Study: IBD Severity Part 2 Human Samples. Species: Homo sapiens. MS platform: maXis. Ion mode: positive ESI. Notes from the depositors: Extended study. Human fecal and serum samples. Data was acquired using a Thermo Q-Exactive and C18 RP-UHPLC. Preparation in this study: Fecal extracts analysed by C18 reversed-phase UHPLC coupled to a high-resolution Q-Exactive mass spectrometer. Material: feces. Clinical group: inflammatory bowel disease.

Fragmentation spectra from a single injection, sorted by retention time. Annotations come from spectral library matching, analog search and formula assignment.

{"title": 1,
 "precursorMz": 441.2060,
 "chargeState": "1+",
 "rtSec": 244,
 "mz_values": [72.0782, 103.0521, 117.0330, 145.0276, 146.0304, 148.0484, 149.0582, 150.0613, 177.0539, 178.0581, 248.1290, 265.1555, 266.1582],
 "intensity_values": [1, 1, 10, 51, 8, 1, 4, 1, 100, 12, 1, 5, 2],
 "label": ["", "", "C8H5O+", "C9H5O2+", "", "", "C9H9O2+", "", "C10H9O3+", "", "", "C19H21O+ (C5H8N2O5 lost)", ""]}
Call: Formula C24H28N2O6, ion [M+H]+. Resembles Diferuloyl putrescine (Oc1ccc(C=CC(=O)NCCCCNC(=O)C=Cc2ccc(O)c(OC)c2)cc1OC) but not peak for peak; possibly an isomer.

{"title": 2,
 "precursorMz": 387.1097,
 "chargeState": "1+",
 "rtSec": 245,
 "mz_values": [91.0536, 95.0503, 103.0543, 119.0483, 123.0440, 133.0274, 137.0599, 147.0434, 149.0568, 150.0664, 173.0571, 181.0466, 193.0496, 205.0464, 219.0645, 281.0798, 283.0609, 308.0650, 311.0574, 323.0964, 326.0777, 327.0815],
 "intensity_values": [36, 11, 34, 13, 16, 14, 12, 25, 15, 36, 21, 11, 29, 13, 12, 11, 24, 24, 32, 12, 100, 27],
 "label": ["C7H7+", "", "C8H7+", "C8H7O+", "C7H7O2+", "C8H5O2+", "C8H9O2+", "C9H7O2+", "", "C9H10O2+•", "", "", "C10H9O4+ (C10H10O4 lost)", "", "C12H11O4+ (C8H8O4 lost)", "C17H13O4+ (C3H6O4 lost)", "", "C18H12O5+•", "", "", "C18H14O6+•", ""]}
Call: Ion formula C20H19O8+; adduct and structure open.

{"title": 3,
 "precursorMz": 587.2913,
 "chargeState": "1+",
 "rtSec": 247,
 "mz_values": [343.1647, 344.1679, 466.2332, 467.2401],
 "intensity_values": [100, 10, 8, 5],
 "label": ["C19H23N2O4+", "", "", ""]}
Call: C33H39N4O6+; most likely C33H38N4O6 as [M+H]+. No structure assigned. Class: Tetrapyrroles and derivatives.
Chance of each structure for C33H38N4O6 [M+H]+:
  C=CC1=C(C)C(Cc2[nH]c(C=C3N=C(CC4NC(=O)C(C)=C4C=C)C(C)=C3CCC(=O)O)c(CCC(=O)O)c2C)NC1=O (in silico) 0.13
  not listed 0.87

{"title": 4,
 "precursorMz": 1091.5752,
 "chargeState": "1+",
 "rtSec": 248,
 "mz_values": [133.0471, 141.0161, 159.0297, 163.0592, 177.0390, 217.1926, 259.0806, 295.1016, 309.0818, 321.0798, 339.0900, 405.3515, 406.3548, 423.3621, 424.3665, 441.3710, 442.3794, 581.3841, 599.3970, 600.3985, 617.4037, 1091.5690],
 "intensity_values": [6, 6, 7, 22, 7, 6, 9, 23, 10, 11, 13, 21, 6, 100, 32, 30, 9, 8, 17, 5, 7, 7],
 "label": ["", "", "", "C6H11O5+", "C6H9O6+", "C16H25+", "C11H15O7+", "C11H19O9+", "", "C12H17O10+", "C12H19O11+", "C30H45+", "", "C30H47O+", "", "C30H49O2+", "", "", "", "", "", "precursor"]}
Call: C53H87O23+; most likely C53H86O23 as [M+H]+. No structure assigned.
Chance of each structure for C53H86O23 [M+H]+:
  CC1(C)CC(OC2OCC(O)C(O)C2O)C2(C)CCC3(C)C(=CCC4C5(C)CCC(OC6OC(C(=O)O)C(O)C(O)C6OC6OC(CO)C(O)C(O)C6OC6OC(CO)C(O)C(O)C6O)C(C)(CO)C5CCC43C)C2C1 (in silico) 0.09
  CC1(C)CC2C3=CCC4C5(C)CCC(OC6OC(C(=O)O)C(O)C(O)C6OC6OC(CO)C(O)C(O)C6OC6OC(CO)C(O)C(O)C6O)C(C)(CO)C5CCC4(C)C3(C)CCC2(C)CC1OC1OCC(O)C(O)C1O 0.08
  not listed 0.83

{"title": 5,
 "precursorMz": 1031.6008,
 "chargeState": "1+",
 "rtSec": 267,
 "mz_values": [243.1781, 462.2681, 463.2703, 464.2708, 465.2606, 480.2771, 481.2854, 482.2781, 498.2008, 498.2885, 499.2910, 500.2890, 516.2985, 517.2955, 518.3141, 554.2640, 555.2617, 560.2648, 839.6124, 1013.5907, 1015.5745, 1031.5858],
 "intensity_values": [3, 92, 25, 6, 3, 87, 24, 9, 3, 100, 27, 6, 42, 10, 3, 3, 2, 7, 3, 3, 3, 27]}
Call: Ion formula C52H91N2O14S2+; adduct and structure open. Class: Steroids and steroid derivatives.
Chance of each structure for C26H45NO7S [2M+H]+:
  Taurocholic acid, CC(CCC(=O)NCCS(=O)(=O)O)C1CCC2C3C(O)CC4CC(O)CCC4(C)C3CC(O)C12C 0.30
  CC1CC(O)CC2CC(O)C3C(CC(O)C4(C)C(C(C)CCC(=O)NCCS(=O)(=O)O)CCC34)C12 0.03
  not listed 0.67

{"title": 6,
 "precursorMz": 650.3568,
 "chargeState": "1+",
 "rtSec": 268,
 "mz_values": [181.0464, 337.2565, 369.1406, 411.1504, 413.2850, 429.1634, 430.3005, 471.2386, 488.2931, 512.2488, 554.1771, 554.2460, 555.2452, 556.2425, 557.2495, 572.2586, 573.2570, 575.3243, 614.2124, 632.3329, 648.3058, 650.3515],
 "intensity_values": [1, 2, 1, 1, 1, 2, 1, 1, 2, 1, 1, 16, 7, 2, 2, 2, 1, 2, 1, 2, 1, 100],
 "label": ["C7H10NaO4+", "C17H37O6+", "", "", "", "", "", "", "", "C25H38NO10+ (C7H15NaO lost)", "", "", "", "", "", "", "", "", "", "C32H51NNaO10+ (H2O lost)", "", "precursor"]}
Call: C32H53NNaO11+; most likely C32H53NO11 as [M+Na]+. No structure assigned. This ion alone may not settle the call.

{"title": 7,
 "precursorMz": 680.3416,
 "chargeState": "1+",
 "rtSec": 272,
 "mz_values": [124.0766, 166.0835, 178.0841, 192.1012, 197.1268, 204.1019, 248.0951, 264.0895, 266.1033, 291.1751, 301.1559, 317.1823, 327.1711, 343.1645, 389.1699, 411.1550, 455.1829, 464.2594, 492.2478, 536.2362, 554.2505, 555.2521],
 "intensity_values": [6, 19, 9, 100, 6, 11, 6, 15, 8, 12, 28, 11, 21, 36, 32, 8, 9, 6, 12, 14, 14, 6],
 "label": ["C4H11FNO2+", "", "", "", "C10H17N2O2+", "", "", "C13H13FN2O3+•", "", "", "", "", "", "", "", "", "", "", "", "", "", ""]}
Call: Formula only (level 4): C38H42FN7O4, [M+H]+.

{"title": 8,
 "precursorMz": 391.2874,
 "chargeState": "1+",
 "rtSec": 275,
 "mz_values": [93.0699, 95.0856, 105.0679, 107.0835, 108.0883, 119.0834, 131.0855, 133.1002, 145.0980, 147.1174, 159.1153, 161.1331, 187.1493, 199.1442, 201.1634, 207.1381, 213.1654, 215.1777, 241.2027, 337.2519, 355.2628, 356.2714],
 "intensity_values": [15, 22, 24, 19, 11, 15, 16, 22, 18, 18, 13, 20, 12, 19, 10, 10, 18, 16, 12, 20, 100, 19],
 "label": ["C7H9+", "C7H11+", "", "", "", "", "C10H11+", "C10H13+", "", "", "C12H15+", "", "", "", "C15H21+ (C9H18O4 lost)", "", "", "C16H23+ (C8H16O4 lost)", "", "C24H33O+ (3 H2O lost)", "C24H35O2+ (2 H2O lost)", ""]}
Call: Ion formula C24H39O4+; adduct and structure open. Class: Steroids and steroid derivatives.

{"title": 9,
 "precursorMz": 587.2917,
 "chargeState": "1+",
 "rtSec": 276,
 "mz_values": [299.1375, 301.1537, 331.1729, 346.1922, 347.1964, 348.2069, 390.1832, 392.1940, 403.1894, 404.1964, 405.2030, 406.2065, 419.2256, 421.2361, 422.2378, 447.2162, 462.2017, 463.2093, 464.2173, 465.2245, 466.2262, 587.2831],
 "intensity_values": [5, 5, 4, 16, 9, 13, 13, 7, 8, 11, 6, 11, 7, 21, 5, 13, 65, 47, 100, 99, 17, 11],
 "label": ["C17H19N2O3+", "C17H21N2O3+", "C17H23N4O3+", "C24H26O2+•", "", "", "C28H24NO+ (C5H15N3O5 lost)", "C23H26N3O3+ (C10H13NO3 lost)", "C26H27O4+ (C7H12N4O2 lost)", "", "", "C21H30N2O6+•", "C21H31N4O5+ (C12H8O lost)", "", "", "", "", "C28H31O6+ (C5H8N4 lost)", "", "", "", "precursor"]}
Call: C33H39N4O6+; most likely C33H38N4O6 as [M+H]+. No structure assigned.
Chance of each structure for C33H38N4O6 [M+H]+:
  C=CC1=C(C)C(Cc2[nH]c(C=c3[nH]c(=CC4=NC(=O)C(C)C4=CC)c(C)c3CCC(=O)O)c(CCC(=O)O)c2C)NC1=O 0.30
  not listed 0.70

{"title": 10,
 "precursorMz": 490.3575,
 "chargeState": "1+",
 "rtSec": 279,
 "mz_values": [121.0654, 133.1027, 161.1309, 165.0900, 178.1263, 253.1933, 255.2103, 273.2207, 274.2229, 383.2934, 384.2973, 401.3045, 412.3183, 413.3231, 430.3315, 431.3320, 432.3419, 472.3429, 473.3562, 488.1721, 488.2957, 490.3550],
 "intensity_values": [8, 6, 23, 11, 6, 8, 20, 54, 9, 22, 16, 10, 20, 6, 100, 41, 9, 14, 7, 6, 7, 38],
 "label": ["", "", "C12H17+", "C10H13O2+", "", "C19H25+", "C19H27+", "C19H29O+", "", "C26H39O2+ (C3H9NO3 lost)", "", "C26H41O3+ (C3H7NO2 lost)", "C27H42NO2+ (C2H6O3 lost)", "", "C27H44NO3+ (C2H4O2 lost)", "", "", "", "", "", "", "precursor"]}
Call: C29H48NO5+; most likely C29H47NO5 as [M+H]+. No structure assigned. Class: Steroids and steroid derivatives.
Chance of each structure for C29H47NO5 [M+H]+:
  CC(=O)OC1CC(CO)CNC12OC1CC3C4CCC5CC(O)CCC5(C)C4CCC3(C)C1C2C (in silico) 0.15
  CC(=O)OC1CCC2(C)C(CCC3C2CCC2(C)C3CC3OC4(NCC(CO)CC4O)C(C)C32)C1 (in silico) 0.03
  not listed 0.82

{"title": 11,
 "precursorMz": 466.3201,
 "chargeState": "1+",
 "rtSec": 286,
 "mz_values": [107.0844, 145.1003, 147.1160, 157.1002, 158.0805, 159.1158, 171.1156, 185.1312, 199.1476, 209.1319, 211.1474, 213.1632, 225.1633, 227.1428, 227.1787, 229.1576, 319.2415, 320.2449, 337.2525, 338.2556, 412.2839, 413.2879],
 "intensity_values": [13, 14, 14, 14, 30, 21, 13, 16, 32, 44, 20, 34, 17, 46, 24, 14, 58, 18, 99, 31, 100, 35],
 "label": ["C8H11+", "C11H13+", "C11H15+", "C12H13+", "C7H12NO3+ (piece *C(C)CCC(=O)NCC(=O)O)", "C12H15+", "C13H15+", "C14H17+", "C15H19+", "C16H17+", "C16H19+", "C16H21+", "C17H21+", "C16H19O+", "C17H23+", "C16H21O+", "C24H31+ (C2H13NO6 lost)", "", "C24H33O+ (C2H11NO5 lost)", "", "C26H38NO3+ (3 H2O lost)", ""]}
Call: glycocholic acid, C26H43NO6, [M+H]+, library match (level 2). SMILES CC(CCC(=O)NCC(=O)O)C1CCC2C3C(O)CC4CC(O)CCC4(C)C3CC(O)C12C Regioisomers cannot be ruled out by MS2. Belongs to Lipids and lipid-like molecules > Steroids and steroid derivatives.

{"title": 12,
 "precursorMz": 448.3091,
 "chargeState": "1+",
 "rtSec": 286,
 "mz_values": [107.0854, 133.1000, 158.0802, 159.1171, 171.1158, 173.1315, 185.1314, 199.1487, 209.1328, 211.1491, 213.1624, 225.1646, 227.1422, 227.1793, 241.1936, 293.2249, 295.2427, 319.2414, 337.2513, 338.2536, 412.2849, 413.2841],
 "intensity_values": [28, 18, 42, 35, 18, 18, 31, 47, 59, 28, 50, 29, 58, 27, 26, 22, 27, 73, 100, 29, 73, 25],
 "label": ["C8H11+", "C10H13+", "C7H12NO3+", "", "C13H15+", "C13H17+", "C14H17+", "", "", "", "C16H21+", "", "C16H19O+", "C17H23+", "C18H25+", "", "", "C24H31+ (C2H11NO5 lost)", "C24H33O+ (C2H9NO4 lost)", "", "C26H38NO3+ (2 H2O lost)", ""]}
Call: Ion formula C26H42NO5+; adduct and structure open. Class: Steroids and steroid derivatives.

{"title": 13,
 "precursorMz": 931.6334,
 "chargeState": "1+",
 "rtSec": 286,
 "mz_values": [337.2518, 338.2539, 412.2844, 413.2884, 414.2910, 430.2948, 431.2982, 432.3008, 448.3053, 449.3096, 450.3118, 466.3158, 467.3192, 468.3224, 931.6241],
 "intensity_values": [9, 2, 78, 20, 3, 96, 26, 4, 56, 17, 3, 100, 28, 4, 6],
 "label": ["C24H33O+", "", "", "", "", "", "", "", "", "", "", "", "", "", "precursor"]}
Call: Ion formula C52H87N2O12+; adduct and structure open. Class: Steroids and steroid derivatives.
Chance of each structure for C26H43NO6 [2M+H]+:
  glycocholic acid, CC(CCC(=O)NCC(=O)O)C1CCC2C3C(O)CC4CC(O)CCC4(C)C3CC(O)C12C 0.30
  not listed 0.70

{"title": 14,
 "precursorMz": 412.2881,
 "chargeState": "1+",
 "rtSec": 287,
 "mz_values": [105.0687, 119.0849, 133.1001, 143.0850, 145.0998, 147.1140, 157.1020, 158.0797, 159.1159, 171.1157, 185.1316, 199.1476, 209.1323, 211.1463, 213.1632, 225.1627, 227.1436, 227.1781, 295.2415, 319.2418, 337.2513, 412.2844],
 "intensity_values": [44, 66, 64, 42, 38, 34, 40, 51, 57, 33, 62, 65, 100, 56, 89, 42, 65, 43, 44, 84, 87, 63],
 "label": ["C8H9+", "C9H11+", "C10H13+", "C11H11+", "C11H13+", "", "", "C7H12NO3+", "C12H15+", "C13H15+", "C14H17+", "C15H19+", "C16H17+", "C16H19+", "C16H21+ (C10H17NO3 lost)", "C17H21+ (C9H17NO3 lost)", "", "C17H23+ (C9H15NO3 lost)", "C22H31+ (C4H7NO3 lost)", "C24H31+ (C2H7NO3 lost)", "C24H33O+ (C2H5NO2 lost)", "precursor"]}
Call: Ion formula C26H38NO3+; adduct and structure open. Possibly formed in the source.

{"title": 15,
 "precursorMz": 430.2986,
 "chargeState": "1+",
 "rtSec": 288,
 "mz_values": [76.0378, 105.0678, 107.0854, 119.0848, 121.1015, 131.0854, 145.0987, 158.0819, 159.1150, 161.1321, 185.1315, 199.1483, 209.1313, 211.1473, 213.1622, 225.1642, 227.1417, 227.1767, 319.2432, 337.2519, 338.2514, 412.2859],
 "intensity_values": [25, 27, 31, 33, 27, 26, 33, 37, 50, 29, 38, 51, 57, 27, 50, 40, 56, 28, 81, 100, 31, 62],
 "label": ["", "", "C8H11+", "C9H11+", "C9H13+", "C10H11+", "", "", "C12H15+", "C12H17+", "C14H17+", "", "C16H17+", "C16H19+", "C16H21+", "", "C16H19O+", "C17H23+", "", "C24H33O+ (C2H7NO3 lost)", "", ""]}
Call: Ion formula C26H40NO4+; adduct and structure open. Class: Steroids and steroid derivatives. May be an in-source fragment of 13.

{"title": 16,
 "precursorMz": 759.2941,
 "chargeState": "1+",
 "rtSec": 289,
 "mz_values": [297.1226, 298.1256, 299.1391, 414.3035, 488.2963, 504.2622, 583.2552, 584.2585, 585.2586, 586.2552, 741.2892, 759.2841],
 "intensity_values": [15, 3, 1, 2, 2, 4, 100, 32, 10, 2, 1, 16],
 "label": ["C17H17N2O3+", "", "", "", "", "", "", "", "", "", "", "precursor"]}
Call: C39H43N4O12+; most likely C39H42N4O12 as [M+H]+. No structure assigned. Class: Tetrapyrroles and derivatives.

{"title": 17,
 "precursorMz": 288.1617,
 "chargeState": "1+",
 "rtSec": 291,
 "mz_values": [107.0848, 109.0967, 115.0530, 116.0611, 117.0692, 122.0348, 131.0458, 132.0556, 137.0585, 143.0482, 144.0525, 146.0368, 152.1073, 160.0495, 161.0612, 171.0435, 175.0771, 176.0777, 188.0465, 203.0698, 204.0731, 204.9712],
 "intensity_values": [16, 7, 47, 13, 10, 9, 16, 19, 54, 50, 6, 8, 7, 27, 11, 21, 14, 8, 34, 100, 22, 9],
 "label": ["C8H11+ (C9H11NO3 lost)", "", "C9H7+ (C8H15NO3 lost)", "C9H8+•", "C9H9+ (C8H13NO3 lost)", "", "", "C9H8O+•", "C8H9O2+ (C9H13NO lost)", "C10H7O+ (C7H15NO2 lost)", "", "", "", "", "", "C11H7O2+ (C6H15NO lost)", "", "", "C11H8O3+•", "C12H11O3+ (C5H11N lost)", "", ""]}
Call: Ion formula C17H22NO3+; adduct and structure open. Class: Phenols.

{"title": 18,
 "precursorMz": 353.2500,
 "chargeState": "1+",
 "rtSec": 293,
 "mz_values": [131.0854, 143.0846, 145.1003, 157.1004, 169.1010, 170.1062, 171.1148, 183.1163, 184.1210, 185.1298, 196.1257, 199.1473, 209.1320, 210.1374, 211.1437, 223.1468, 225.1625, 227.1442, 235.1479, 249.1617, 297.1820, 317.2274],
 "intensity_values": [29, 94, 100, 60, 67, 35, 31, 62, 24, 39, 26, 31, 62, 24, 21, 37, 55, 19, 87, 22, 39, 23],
 "label": ["C10H11+", "C11H11+", "C11H13+", "C12H13+ (C12H20O2 lost)", "C13H13+ (C11H20O2 lost)", "", "C13H15+ (C11H18O2 lost)", "C14H15+ (C10H18O2 lost)", "", "", "", "C15H19+ (C9H14O2 lost)", "C16H17+ (C8H16O2 lost)", "", "", "C17H19+ (C7H14O2 lost)", "C17H21+ (C7H12O2 lost)", "", "C18H19+ (C6H14O2 lost)", "C19H21+ (C5H12O2 lost)", "C20H25O2+ (C4H8 lost)", ""]}
Call: Ion formula C24H33O2+; adduct and structure open. Class: Steroids and steroid derivatives. Possibly formed in the source.

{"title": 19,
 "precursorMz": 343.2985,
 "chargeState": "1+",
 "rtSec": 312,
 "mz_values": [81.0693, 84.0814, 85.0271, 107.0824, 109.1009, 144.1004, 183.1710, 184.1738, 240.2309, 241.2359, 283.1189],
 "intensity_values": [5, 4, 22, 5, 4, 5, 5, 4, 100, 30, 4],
 "label": ["C6H9+", "", "C4H5O2+", "", "C8H13+", "C7H14NO2+ (C12H25NO lost)", "", "", "C15H30NO+ (C4H9NO2 lost)", "", ""]}
Call: Ion formula C19H39N2O3+; adduct and structure open.

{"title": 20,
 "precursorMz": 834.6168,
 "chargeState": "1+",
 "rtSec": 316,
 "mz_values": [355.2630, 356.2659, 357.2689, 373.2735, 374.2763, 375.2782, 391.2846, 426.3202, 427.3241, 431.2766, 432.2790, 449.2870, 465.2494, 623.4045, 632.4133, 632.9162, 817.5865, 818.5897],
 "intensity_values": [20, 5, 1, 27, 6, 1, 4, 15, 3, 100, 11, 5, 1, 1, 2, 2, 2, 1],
 "label": ["C24H35O2+", "", "", "C24H37O3+", "", "", "", "C24H44NO5+", "", "C26H39O5+", "", "C26H41O6+", "", "", "", "", "", ""]}
Call: Ion formula C48H84NO10+; adduct and structure open. Class: Steroids and steroid derivatives.

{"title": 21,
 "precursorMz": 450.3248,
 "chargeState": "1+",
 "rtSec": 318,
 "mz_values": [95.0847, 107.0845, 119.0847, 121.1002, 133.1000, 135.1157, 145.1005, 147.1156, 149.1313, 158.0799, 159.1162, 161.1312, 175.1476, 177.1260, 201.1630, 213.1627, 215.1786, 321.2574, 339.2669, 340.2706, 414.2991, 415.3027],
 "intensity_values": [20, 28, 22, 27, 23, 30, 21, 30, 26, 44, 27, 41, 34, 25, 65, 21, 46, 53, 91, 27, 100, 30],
 "label": ["C7H11+", "C8H11+", "C9H11+", "C9H13+", "C10H13+", "C10H15+", "C11H13+", "C11H15+", "C11H17+", "C7H12NO3+", "C12H15+", "C12H17+", "C13H19+", "C12H17O+", "C15H21+", "C16H21+", "C16H23+", "C24H33+ (C2H11NO5 lost)", "C24H35O+ (C2H9NO4 lost)", "", "C26H40NO3+ (2 H2O lost)", ""]}
Call: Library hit: Glycoursodeoxycholic acid; C26H43NO5; [M+H]+; CC(CCC(=O)NCC(=O)O)C1CCC2C3C(O)CC4CC(O)CCC4(C)C3CCC12C. The spectrum does not separate it from glycodeoxycholic acid (CC(CCC(=O)NCC(=O)O)C1CCC2C3CCC4CC(O)CCC4(C)C3CC(O)C12C). (Steroids and steroid derivatives)

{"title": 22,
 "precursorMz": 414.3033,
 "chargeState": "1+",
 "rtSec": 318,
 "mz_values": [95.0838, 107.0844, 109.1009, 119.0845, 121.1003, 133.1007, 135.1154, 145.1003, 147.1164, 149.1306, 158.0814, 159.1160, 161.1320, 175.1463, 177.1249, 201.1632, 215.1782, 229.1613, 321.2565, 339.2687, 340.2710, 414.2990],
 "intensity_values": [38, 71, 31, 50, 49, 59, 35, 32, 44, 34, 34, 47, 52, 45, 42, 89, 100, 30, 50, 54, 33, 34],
 "label": ["", "C8H11+", "C8H13+", "C9H11+", "C9H13+", "C10H13+", "C10H15+", "C11H13+", "C11H15+", "C11H17+", "", "C12H15+", "C12H17+", "C13H19+", "", "C15H21+", "C16H23+ (C10H17NO3 lost)", "", "C24H33+ (C2H7NO3 lost)", "", "", "precursor"]}
Call: Ion formula C26H40NO3+; adduct and structure open. Possibly formed in the source. May be an in-source fragment of 21.

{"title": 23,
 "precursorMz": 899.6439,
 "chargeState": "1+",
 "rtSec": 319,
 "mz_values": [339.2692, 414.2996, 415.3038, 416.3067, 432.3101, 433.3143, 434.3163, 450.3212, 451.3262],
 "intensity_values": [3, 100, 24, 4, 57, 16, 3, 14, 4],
 "label": ["", "C26H40NO3+", "", "", "C26H42NO4+", "", "", "", ""]}
Call: Ion formula C52H87N2O10+; adduct and structure open. Class: Steroids and steroid derivatives.
Chance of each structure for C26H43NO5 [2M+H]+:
  Glycoursodeoxycholic acid, CC(CCC(=O)NCC(=O)O)C1CCC2C3C(O)CC4CC(O)CCC4(C)C3CCC12C 0.30
  glycodeoxycholic acid, CC(CCC(=O)NCC(=O)O)C1CCC2C3CCC4CC(O)CCC4(C)C3CC(O)C12C 0.06
  Glycohyodeoxycholic acid, CC(CCC(=O)NCC(=O)O)C1CCC2C3CC(O)C4CC(O)CCC4(C)C3CCC12C 0.05
  not listed 0.59

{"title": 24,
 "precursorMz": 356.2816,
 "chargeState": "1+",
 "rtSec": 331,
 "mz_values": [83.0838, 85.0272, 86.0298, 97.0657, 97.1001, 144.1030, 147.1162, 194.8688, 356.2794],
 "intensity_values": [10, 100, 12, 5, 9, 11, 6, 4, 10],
 "label": ["", "C4H5O2+", "", "", "C7H13+", "", "C11H15+", "", "precursor"]}
Call: Ion formula C20H38NO4+; adduct and structure open.

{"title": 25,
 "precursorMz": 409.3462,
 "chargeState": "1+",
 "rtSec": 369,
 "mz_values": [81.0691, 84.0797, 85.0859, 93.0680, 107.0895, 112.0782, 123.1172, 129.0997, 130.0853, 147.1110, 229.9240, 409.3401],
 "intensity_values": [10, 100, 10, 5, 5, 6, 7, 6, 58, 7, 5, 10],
 "label": ["C6H9+", "C5H10N+", "", "", "", "", "", "", "C6H12NO2+", "C6H15N2O2+", "", "precursor"]}
Call: C24H44N2O3, seen as [M+H]+: FA 18:2 amide of lysine. The chain is known only by its carbons and double bonds. Compound class: N-acyl amide.
